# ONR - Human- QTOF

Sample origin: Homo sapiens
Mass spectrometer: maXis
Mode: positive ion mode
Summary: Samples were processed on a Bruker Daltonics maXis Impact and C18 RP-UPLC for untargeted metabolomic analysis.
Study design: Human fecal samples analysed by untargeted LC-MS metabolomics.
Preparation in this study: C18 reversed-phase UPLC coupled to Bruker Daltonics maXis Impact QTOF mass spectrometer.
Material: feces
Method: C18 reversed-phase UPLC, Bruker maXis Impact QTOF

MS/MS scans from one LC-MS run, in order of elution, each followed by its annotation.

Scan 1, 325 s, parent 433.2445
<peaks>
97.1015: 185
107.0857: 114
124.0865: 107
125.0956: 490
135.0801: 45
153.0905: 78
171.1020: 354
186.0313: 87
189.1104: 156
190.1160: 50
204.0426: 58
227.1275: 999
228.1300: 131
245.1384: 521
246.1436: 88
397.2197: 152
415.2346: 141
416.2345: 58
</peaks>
Tentative composition C21H37O9+.

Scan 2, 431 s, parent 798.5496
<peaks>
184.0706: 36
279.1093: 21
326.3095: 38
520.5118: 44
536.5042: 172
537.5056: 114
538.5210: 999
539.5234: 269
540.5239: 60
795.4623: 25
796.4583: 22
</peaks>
C40H81NO12P+; most likely C40H80NO12P as [M+H]+. No structure assigned. Likely class: Sphingolipids. Estimated probability 0.96.

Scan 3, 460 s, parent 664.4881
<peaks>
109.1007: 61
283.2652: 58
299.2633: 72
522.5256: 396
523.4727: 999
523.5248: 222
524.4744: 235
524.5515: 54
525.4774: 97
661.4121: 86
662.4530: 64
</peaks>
PE 30:0, C35H70NO8P, [M+H]+; phosphatidylethanolamine by its class-specific fragments.

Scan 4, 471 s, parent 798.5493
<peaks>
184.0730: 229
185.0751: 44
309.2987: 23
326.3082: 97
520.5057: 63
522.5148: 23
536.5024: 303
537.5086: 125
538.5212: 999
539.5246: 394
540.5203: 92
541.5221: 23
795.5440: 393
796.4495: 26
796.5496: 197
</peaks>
C40H81NO12P+; most likely C40H80NO12P as [M+H]+. No structure assigned. Likely class: Sphingolipids. Estimated probability 0.93.

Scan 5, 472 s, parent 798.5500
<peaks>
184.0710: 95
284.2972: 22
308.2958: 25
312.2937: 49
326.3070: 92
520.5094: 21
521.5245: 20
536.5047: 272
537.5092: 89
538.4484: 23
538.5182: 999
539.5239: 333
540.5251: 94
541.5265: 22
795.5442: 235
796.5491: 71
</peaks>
C40H81NO12P+; most likely C40H80NO12P as [M+H]+. No structure assigned. Likely class: Sphingolipids. Estimated probability 0.94.

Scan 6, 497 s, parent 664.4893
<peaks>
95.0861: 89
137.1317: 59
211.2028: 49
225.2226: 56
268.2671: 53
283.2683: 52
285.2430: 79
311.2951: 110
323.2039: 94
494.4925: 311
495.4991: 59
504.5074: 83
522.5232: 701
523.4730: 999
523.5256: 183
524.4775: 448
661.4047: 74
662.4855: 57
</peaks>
Fragments are those of a phosphatidylethanolamine. Mass fits PE 30:0, C35H70NO8P, as [M+H]+.

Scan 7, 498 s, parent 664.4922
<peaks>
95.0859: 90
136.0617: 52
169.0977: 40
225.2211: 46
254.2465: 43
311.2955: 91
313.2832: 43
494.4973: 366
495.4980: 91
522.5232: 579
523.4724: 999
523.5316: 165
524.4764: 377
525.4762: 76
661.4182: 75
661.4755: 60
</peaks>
phosphatidylethanolamine; PE 30:0; C35H70NO8P; [M+H]+.

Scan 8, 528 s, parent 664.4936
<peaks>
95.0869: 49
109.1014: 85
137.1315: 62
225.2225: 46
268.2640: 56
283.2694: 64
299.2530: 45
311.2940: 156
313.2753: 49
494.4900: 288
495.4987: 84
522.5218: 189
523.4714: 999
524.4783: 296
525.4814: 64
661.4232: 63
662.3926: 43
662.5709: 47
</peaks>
Lipid: PE 30:0 (C35H70NO8P, [M+H]+).

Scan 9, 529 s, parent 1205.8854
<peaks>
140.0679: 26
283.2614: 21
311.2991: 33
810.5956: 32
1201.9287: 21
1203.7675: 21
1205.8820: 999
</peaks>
No confident match or formula.

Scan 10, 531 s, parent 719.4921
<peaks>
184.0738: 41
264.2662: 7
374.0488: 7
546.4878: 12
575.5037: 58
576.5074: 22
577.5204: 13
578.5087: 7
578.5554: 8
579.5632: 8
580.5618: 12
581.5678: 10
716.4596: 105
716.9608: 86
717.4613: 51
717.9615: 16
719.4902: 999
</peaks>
No confident match or formula.

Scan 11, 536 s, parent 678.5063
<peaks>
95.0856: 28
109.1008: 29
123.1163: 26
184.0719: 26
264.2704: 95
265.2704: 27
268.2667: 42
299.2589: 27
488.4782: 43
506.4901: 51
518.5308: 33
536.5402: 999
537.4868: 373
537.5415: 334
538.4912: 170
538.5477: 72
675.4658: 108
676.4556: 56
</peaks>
Fragments are those of a phosphatidylethanolamine. Mass fits PE 31:0, C36H72NO8P, as [M+H]+.

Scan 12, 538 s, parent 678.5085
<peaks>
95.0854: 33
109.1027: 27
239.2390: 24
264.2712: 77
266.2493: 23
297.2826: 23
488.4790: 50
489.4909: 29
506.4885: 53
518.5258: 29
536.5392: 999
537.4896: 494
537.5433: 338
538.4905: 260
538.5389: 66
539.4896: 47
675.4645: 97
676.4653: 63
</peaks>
PE 31:0, C36H72NO8P, [M+H]+; phosphatidylethanolamine by its class-specific fragments.

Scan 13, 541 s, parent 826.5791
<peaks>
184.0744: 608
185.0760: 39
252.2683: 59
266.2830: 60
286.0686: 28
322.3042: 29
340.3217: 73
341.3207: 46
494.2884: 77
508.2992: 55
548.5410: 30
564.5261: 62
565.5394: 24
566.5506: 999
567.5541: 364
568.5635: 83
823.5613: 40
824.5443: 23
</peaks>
C42H85NO12P+; most likely C42H84NO12P as [M+H]+. No structure assigned. Likely class: Sphingolipids. Estimated probability 0.97.

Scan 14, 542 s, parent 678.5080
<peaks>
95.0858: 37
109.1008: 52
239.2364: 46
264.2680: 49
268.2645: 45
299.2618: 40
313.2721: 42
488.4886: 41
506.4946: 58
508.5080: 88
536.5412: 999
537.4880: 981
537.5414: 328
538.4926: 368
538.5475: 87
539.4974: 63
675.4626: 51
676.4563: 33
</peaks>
Level 3: PE 31:0 | C36H72NO8P | [M+H]+.

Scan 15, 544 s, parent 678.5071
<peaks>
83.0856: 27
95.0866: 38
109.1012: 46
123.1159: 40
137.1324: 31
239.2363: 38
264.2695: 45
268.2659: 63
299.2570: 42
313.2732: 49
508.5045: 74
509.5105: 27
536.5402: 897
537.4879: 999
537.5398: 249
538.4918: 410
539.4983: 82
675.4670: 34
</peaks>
Lipid: PE 31:0 (C36H72NO8P, [M+H]+).

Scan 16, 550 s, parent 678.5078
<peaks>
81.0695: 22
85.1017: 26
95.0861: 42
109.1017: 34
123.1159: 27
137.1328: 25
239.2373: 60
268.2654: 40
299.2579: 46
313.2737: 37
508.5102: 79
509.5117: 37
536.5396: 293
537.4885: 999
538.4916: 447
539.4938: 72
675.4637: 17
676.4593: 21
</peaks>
Level 3: PE 31:0 | C36H72NO8P | [M+H]+.

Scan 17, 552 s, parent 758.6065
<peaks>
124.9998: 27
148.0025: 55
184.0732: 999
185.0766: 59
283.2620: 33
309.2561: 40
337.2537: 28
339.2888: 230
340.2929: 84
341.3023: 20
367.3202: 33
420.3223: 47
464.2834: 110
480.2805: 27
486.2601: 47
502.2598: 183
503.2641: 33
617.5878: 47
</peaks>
The ion is C43H85NO7P+. Likely class: Glycerophospholipids. Estimated probability 0.99.

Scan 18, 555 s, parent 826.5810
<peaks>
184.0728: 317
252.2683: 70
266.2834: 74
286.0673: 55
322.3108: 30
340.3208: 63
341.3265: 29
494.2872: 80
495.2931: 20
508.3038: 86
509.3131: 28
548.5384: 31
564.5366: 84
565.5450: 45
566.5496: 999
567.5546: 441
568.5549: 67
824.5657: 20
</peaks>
C42H85NO12P+; most likely C42H84NO12P as [M+H]+. No structure assigned. Estimated probability 0.97.

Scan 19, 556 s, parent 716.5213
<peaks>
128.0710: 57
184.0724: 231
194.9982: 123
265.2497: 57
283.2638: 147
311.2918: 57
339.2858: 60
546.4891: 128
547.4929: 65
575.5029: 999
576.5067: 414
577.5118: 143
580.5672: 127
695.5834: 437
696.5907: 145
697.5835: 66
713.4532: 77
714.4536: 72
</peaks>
The ion is C39H75NO8P+. Likely class: Glycerophospholipids. Estimated probability 0.99.

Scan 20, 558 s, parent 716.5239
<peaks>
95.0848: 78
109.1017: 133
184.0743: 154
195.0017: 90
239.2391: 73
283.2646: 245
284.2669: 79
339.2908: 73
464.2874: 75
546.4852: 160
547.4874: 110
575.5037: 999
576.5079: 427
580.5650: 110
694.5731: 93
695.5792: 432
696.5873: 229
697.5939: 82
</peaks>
The ion is C39H75NO8P+. Likely class: Glycerophospholipids. Estimated probability 0.98.

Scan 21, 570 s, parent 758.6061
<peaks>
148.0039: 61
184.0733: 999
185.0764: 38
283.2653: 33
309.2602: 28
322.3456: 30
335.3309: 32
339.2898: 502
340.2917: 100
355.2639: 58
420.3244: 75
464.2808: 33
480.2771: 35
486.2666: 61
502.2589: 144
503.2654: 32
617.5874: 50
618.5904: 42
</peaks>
The ion is C43H85NO7P+. Likely class: Glycerophospholipids. Estimated probability 0.99.

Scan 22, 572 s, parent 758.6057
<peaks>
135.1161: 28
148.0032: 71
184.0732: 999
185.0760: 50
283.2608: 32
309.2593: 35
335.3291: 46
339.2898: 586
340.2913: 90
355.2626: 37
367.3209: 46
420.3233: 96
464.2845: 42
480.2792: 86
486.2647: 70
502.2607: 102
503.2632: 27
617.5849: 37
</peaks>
The ion is C43H85NO7P+. Estimated probability 1.00.

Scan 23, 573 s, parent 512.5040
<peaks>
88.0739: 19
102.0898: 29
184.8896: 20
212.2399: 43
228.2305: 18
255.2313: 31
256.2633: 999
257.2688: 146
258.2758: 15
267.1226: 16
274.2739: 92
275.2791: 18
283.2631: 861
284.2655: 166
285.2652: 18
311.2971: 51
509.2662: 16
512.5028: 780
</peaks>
The ion is C32H66NO3+. Estimated probability 0.99.

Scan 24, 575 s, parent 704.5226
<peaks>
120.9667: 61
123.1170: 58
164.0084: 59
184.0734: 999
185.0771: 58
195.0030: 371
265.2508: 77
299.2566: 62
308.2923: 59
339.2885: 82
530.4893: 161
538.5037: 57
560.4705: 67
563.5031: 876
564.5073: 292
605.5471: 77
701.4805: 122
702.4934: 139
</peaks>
Precursor ion composition C38H75NO8P+; no structure assigned.

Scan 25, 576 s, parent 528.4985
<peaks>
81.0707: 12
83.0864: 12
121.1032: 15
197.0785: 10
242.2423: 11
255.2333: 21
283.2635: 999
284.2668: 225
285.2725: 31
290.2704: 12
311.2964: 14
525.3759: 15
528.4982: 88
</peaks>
The ion is C32H66NO4+. Estimated probability 0.93.

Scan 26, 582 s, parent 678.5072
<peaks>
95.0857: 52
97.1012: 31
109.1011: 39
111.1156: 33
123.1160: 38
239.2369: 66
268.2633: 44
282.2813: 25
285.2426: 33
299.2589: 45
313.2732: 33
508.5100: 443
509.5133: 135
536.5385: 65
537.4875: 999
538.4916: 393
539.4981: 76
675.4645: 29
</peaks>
[M+H]+ of PE 31:0, C36H72NO8P (rule-based lipid annotation).

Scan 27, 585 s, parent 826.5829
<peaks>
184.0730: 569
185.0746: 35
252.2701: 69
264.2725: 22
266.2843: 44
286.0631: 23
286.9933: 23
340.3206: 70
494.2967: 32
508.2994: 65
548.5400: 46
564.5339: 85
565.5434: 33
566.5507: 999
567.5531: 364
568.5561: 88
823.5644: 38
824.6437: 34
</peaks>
C42H85NO12P+; most likely C42H84NO12P as [M+H]+. No structure assigned. Estimated probability 0.97.

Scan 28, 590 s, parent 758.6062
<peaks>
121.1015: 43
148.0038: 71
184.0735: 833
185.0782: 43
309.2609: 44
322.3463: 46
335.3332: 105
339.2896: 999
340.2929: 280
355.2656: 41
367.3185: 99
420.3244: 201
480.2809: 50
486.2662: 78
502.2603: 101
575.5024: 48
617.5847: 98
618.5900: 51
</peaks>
The ion is C43H85NO7P+. Likely class: Glycerophospholipids. Estimated probability 1.00.

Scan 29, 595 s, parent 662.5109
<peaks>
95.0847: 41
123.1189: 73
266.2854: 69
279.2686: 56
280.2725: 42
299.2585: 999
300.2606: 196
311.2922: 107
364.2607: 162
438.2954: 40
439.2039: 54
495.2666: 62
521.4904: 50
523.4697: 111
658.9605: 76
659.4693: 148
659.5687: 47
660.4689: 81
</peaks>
C36H73NO7P+; most likely C36H72NO7P as [M+H]+. No structure assigned. Likely class: Glycerophospholipids. Estimated probability 0.96.
